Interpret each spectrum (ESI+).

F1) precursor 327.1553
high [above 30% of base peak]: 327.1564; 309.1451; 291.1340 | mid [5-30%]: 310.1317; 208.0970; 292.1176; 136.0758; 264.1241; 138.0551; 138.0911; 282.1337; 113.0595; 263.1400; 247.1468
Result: Ion C15H23N2O6+, likely [M+H]+ of C15H22N2O6; structure open. tR 209 s.
Peak assignments: 327.1564 = C15H23N2O6+ precursor; 309.1451 = C15H21N2O5+; 292.1176 = C15H18NO5+; 291.1340 = C15H19N2O4+; 282.1337 = C14H20NO5+; 264.1241 = C14H18NO4+; 263.1400 = C14H19N2O3+; 208.0970 = C11H14NO3+; 138.0911 = C8H12NO+; 138.0551 = C7H8NO2+; 136.0758 = C8H10NO+; 113.0595 = C6H9O2+

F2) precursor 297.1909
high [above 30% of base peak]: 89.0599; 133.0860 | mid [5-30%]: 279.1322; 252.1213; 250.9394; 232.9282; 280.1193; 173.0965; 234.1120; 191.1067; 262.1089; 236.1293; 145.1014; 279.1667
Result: Ion C13H29O7+, likely [M+H]+ of C13H28O7; structure open. tR 209 s.
Candidates for C13H28O7 [M+H]+, with the chance of each: hexaethylene glycol monomethyl ether, COCCOCCOCCOCCOCCOCCO, p=0.14; something else, p=0.86
Peak assignments: 145.1014 = C11H13+; 133.0860 = C6H13O3+; 89.0599 = C4H9O2+

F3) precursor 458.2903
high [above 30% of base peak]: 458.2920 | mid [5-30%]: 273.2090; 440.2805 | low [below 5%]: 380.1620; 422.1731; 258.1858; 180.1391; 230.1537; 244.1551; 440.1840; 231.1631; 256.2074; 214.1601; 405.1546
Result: Ion formula probably C27H40NO5+. tR 290 s.
Peak assignments: 458.2920 = C27H40NO5+ precursor; 440.2805 = C27H38NO4+; 273.2090 = C18H27NO+•; 258.1858 = C17H24NO+; 244.1551 = C12H22NO4+; 230.1537 = C15H20NO+; 180.1391 = C11H18NO+

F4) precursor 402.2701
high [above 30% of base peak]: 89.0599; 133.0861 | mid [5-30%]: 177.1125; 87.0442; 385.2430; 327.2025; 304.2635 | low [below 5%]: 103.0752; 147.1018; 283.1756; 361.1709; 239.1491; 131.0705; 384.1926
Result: Ion C17H40NO9+, likely [M+NH4]+ of C17H36O9; structure open. Class: Organooxygen compounds. tR 242 s.
Peak assignments: 385.2430 = C17H37O9+; 327.2025 = C14H31O8+; 177.1125 = C8H17O4+; 133.0861 = C6H13O3+; 103.0752 = C5H11O2+; 89.0599 = C4H9O2+; 87.0442 = C4H7O2+

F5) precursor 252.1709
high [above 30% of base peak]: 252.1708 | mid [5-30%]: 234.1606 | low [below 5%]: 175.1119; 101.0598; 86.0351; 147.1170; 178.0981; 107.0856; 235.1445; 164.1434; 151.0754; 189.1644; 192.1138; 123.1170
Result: Ion C13H22N3O2+, likely [M+H]+ of C13H21N3O2; structure open. tR 303 s.
Peak assignments: 252.1708 = C13H22N3O2+ precursor; 235.1445 = C13H19N2O2+; 234.1606 = C13H20N3O+; 192.1138 = C10H14N3O+; 178.0981 = C9H12N3O+; 175.1119 = C12H15O+; 164.1434 = C11H18N+; 151.0754 = C9H11O2+; 147.1170 = C11H15+; 123.1170 = C9H15+; 107.0856 = C8H11+; 101.0598 = C5H9O2+

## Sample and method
Source given for the study: environmental samples
Acquired on: Q Exactive
Study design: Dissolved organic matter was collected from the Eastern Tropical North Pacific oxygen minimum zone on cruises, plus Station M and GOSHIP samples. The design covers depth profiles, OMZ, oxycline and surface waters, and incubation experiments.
Extract: solid phase extraction (PPL), methanol
Method: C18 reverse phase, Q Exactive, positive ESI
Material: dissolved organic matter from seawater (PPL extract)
Data set: Lab ETNP 2017 and 2018
